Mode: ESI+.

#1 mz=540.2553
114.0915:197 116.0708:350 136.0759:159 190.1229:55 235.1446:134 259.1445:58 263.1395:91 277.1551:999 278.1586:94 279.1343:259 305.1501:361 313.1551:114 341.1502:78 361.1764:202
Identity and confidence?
Ion C25H38N3O10+, likely [M+H]+ of C25H37N3O10; structure open. Estimated probability 0.91. Eluted at 143 s.
Peaks: m/z 361.1764 C19H25N2O5+; m/z 313.1551 C18H21N2O3+; m/z 305.1501 C16H21N2O4+; m/z 279.1343 C14H19N2O4+; m/z 277.1551 C15H21N2O3+; m/z 263.1395 C14H19N2O3+; m/z 259.1445 C15H19N2O2+; m/z 235.1446 C13H19N2O2+; m/z 190.1229 C12H16NO+; m/z 116.0708 C5H10NO2+; m/z 114.0915 C6H12NO+

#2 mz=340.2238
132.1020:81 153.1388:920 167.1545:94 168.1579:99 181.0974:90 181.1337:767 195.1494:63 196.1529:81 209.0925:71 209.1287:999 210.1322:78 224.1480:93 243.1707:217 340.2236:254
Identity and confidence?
Ion C17H30N3O4+, likely [M+H]+ of C17H29N3O4; structure open. Estimated probability 0.97. Eluted at 148 s.
Peaks: m/z 340.2236 C17H30N3O4+ precursor; m/z 243.1707 C12H23N2O3+ (loss of C5H7NO); m/z 209.1287 C11H17N2O2+; m/z 209.0925 C10H13N2O3+; m/z 195.1494 C11H19N2O+; m/z 181.1337 C10H17N2O+; m/z 181.0974 C9H13N2O2+; m/z 167.1545 C10H19N2+; m/z 153.1388 C9H17N2+; m/z 132.1020 C6H14NO2+

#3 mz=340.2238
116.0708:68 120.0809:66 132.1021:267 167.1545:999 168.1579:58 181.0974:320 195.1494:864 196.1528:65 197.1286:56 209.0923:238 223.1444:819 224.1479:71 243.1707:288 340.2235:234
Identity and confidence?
Ion C17H30N3O4+, likely [M+H]+ of C17H29N3O4; structure open. Estimated probability 0.98. Eluted at 137 s.
Peaks: m/z 340.2235 C17H30N3O4+ precursor; m/z 243.1707 C12H23N2O3+ (loss of C5H7NO); m/z 223.1444 C12H19N2O2+; m/z 209.0923 C10H13N2O3+; m/z 197.1286 C10H17N2O2+; m/z 195.1494 C11H19N2O+; m/z 181.0974 C9H13N2O2+; m/z 167.1545 C10H19N2+; m/z 132.1021 C6H14NO2+; m/z 116.0708 C5H10NO2+

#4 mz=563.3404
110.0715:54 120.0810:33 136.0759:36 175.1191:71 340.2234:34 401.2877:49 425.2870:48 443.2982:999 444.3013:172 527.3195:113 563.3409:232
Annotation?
Formula C24H46N6O9 ([M+H]+), rings plus double bonds: 5. No structure assigned. Eluted at 144 s.
Peaks: m/z 563.3409 C24H47N6O9+ precursor; m/z 527.3195 C24H43N6O7+ (loss of 2 H2O); m/z 401.2877 C18H37N6O4+; m/z 175.1191 C6H15N4O2+; m/z 110.0715 C5H8N3+

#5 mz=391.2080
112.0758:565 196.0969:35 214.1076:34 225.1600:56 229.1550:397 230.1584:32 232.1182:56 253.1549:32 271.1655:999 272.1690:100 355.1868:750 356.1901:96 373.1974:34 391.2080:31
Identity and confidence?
Ion C17H31N2O8+, likely [M+H]+ of C17H30N2O8; structure open. Class: Carboxylic acids and derivatives. Estimated probability 0.93. Eluted at 142 s.
Peaks: m/z 391.2080 C17H31N2O8+ precursor; m/z 355.1868 C17H27N2O6+ (loss of 2 H2O); m/z 271.1655 C13H23N2O4+; m/z 232.1182 C10H18NO5+; m/z 229.1550 C11H21N2O3+; m/z 225.1600 C12H21N2O2+; m/z 112.0758 C6H10NO+

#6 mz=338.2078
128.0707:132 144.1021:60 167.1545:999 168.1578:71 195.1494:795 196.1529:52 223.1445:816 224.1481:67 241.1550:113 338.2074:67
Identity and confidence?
Ion C17H28N3O4+, likely [M+H]+ of C17H27N3O4; structure open. Estimated probability 0.89. Eluted at 148 s.
Peaks: m/z 338.2074 C17H28N3O4+ precursor; m/z 241.1550 C12H21N2O3+ (loss of C5H7NO); m/z 223.1445 C12H19N2O2+; m/z 195.1494 C11H19N2O+; m/z 167.1545 C10H19N2+; m/z 144.1021 C7H14NO2+; m/z 128.0707 C6H10NO2+

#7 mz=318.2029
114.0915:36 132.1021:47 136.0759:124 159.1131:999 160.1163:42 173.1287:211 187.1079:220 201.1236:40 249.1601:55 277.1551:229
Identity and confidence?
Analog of ValylIsoleucine (CCC(C)C(NC(=O)C(N)C(C)C)C(=O)O); mass difference +87.0320, +C3H5NO2. So [M+H]+ of C14H27N3O5. Treat the relationship as a lead only. Eluted at 133 s.
Peaks: m/z 173.1287 C8H17N2O2+; m/z 159.1131 C7H15N2O2+; m/z 132.1021 C6H14NO2+

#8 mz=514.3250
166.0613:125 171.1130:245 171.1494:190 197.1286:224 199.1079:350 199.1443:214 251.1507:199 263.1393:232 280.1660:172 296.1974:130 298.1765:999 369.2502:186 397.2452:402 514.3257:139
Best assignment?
Ion C24H44N5O7+, likely [M+H]+ of C24H43N5O7; structure open. Class: Polypeptides. Estimated probability 0.96. Eluted at 148 s.
Possible structures for C24H43N5O7 [M+H]+ (probability): CC(C)C(NC(=O)C(NC(=O)C(NC(=O)C1CCCN1C(=O)C(N)C(C)O)C(C)C)C(C)C)C(=O)O (in silico) (0.11); none of these (0.89)
Peaks: m/z 514.3257 C24H44N5O7+ precursor; m/z 397.2452 C19H33N4O5+; m/z 369.2502 C18H33N4O4+; m/z 298.1765 C14H24N3O4+; m/z 296.1974 C15H26N3O3+; m/z 280.1660 C14H22N3O3+; m/z 263.1393 C14H19N2O3+; m/z 251.1507 C12H19N4O2+; m/z 199.1443 C10H19N2O2+; m/z 199.1079 C9H15N2O3+; m/z 197.1286 C10H17N2O2+; m/z 171.1494 C9H19N2O+; m/z 171.1130 C8H15N2O2+; m/z 166.0613 C7H8N3O2+

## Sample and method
Organism: Mycobacterium sp. OK889
Mass spectrometer: Q Exactive
Material: culture supernatant
Method: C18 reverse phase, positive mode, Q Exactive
Strain: Mycobacterium sp. OK889
Medium: R2A
Extract: methanol-water (1:1)
Data set: Populus trees 153 microbial isolates
MassIVE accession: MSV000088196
